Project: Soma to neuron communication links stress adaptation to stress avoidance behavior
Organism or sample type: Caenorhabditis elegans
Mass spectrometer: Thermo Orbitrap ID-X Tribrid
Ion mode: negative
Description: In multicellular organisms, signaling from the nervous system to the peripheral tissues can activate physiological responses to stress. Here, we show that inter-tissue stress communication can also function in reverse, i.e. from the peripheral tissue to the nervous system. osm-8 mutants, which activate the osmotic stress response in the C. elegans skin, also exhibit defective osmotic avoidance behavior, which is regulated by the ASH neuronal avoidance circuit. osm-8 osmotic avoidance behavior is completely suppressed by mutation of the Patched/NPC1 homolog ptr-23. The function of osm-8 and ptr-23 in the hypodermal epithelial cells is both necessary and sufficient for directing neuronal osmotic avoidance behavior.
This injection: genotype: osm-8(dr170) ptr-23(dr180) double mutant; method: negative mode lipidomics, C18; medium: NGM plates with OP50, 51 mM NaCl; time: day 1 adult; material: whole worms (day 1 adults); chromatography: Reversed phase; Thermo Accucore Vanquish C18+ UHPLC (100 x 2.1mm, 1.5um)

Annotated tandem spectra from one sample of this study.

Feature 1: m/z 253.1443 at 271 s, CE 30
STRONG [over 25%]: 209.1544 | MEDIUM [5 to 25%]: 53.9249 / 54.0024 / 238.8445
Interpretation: The ion is C14H21O4-. (p = 1.00)

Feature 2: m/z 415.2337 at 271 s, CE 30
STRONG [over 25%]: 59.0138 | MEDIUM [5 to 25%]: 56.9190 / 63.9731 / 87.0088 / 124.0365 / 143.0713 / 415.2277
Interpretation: Assigned ions: 143.0713 C7H11O3-, 87.0088 C3H3O3-, 59.0138 C2H3O2-. The ion is C21H35O8-. (p = 0.98)

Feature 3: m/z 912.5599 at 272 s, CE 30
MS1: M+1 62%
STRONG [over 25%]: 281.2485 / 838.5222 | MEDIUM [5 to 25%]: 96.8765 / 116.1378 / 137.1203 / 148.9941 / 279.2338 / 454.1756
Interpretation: Not annotated.

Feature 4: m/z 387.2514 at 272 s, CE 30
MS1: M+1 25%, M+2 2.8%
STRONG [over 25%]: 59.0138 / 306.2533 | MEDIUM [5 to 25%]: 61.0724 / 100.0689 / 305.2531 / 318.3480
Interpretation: Unknown.

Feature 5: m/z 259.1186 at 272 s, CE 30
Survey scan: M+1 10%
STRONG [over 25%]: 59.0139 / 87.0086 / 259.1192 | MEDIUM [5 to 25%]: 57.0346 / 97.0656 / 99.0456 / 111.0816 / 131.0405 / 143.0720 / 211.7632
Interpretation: The ion is C12H19O6-. (p = 1.00)

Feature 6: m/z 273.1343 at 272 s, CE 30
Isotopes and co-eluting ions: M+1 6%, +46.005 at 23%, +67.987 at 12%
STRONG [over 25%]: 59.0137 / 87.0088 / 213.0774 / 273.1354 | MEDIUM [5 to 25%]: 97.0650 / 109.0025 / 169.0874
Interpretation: The ion is C13H21O6-. (p = 1.00)

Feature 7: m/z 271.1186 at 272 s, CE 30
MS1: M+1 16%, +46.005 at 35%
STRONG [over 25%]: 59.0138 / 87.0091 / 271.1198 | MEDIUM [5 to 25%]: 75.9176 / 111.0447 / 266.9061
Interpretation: The ion is C13H19O6-. (p = 0.91)

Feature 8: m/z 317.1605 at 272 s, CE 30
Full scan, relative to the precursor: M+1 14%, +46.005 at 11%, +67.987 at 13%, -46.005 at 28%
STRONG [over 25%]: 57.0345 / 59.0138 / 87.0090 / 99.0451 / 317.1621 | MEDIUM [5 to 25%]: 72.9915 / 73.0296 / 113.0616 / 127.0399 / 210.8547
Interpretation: The ion is C15H25O7-. (p = 0.92)

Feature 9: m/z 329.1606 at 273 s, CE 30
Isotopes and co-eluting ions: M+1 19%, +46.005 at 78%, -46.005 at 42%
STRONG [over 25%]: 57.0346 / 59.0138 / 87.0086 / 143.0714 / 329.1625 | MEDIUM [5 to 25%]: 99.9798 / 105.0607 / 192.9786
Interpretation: Fragments: 143.0714 C7H11O3-, 87.0086 C3H3O3-, 59.0138 C2H3O2-, 57.0346 C3H5O-. The ion is C16H25O7-. (p = 0.93)

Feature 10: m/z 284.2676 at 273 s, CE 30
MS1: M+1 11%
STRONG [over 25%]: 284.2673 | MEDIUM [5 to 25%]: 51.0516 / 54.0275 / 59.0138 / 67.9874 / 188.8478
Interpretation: Not annotated.

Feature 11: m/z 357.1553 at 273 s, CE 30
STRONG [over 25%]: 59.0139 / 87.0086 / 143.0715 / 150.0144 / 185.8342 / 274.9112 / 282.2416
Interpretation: The ion is C17H25O8-. (p = 0.96)

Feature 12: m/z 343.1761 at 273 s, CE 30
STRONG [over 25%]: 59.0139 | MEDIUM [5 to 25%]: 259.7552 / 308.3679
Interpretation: The ion is C17H27O7-. (p = 0.90)

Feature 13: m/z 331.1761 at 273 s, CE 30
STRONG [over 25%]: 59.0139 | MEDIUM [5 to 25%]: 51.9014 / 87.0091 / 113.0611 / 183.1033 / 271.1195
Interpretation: The ion is C16H27O7-. (p = 0.98)

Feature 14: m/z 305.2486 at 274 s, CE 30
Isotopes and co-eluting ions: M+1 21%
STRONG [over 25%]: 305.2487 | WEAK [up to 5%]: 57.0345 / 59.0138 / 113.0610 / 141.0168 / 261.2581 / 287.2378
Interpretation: The ion is C20H33O2-. (p = 0.96)

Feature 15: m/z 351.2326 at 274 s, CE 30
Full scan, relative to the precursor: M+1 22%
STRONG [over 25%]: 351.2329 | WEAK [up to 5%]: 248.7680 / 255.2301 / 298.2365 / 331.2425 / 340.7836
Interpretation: Unknown.

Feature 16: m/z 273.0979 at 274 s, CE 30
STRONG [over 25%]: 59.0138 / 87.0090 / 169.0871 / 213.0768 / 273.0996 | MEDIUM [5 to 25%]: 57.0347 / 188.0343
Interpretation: The ion is C12H17O7-. (p = 0.99)

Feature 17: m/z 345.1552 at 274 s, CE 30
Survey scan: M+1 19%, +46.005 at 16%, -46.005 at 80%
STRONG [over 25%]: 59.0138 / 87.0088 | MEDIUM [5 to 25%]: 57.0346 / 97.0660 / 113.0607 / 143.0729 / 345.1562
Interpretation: The ion is C16H25O8-. (p = 0.97)

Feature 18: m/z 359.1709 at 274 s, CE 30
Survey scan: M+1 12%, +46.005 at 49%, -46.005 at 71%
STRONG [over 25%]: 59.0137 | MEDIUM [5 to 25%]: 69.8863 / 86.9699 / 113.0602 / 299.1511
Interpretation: The ion is C17H27O8-. (p = 0.90)

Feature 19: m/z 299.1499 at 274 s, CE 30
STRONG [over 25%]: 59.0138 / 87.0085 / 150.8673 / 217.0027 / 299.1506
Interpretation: The ion is C15H23O6-. Another ion of the same compound would help confirm this. (p = 0.94)

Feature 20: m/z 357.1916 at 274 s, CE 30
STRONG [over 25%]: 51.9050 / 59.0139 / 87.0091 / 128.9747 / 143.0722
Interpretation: The ion is C18H29O7-. (p = 0.93)

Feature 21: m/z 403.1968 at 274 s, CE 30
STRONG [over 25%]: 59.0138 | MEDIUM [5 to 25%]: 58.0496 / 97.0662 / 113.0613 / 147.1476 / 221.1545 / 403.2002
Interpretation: The ion is C19H31O9-. (p = 0.99)

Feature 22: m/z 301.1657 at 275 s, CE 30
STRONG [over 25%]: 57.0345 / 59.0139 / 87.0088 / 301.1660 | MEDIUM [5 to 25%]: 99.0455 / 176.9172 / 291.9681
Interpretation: Fragments: 99.0455 C5H7O2-, 87.0088 C3H3O3-, 59.0139 C2H3O2-, 57.0345 C3H5O-. The ion is C15H25O6-. (p = 1.00)

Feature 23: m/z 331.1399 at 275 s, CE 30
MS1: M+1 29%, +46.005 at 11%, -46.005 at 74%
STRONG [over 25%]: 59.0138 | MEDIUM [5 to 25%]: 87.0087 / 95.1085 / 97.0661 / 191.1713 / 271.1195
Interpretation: The ion is C15H23O8-. (p = 0.99)

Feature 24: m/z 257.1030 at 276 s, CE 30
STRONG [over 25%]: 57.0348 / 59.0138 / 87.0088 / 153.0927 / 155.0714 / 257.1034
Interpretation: Peaks explained: 153.0927 C9H13O2-, 87.0088 C3H3O3-, 59.0138 C2H3O2-, 57.0348 C3H5O-. The ion is C12H17O6-. (p = 0.99)

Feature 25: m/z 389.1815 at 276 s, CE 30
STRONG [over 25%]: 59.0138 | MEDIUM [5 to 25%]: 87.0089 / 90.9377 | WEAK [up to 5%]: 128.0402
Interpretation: The ion is C18H29O9-. (p = 0.93)

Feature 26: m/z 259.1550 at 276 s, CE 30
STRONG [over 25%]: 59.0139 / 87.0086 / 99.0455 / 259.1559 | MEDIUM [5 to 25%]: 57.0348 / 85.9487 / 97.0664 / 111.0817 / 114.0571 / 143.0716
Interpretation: Fragments: 87.0086 C3H3O3-, 59.0139 C2H3O2-. The ion is C13H23O5-. (p = 1.00)

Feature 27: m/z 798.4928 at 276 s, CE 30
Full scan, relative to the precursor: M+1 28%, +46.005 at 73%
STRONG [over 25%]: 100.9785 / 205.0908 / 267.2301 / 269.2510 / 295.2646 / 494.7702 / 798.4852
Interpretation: Unknown.

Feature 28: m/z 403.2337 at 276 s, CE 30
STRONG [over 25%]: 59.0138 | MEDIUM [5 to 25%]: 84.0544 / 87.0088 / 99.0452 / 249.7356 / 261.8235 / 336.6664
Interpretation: The ion is C20H35O8-. (p = 0.99)

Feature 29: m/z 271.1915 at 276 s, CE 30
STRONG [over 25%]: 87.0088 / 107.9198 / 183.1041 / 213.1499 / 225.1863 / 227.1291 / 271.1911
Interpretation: Fragment formulas: 227.1291 C12H19O4-, 225.1863 C14H25O2-, 213.1499 C12H21O3-, 87.0088 C3H3O3-. The ion is C15H27O4-. (p = 0.99)

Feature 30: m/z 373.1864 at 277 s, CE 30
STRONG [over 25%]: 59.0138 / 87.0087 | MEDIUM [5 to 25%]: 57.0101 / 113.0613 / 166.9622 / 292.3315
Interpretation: The ion is C18H29O8-. (p = 0.98)
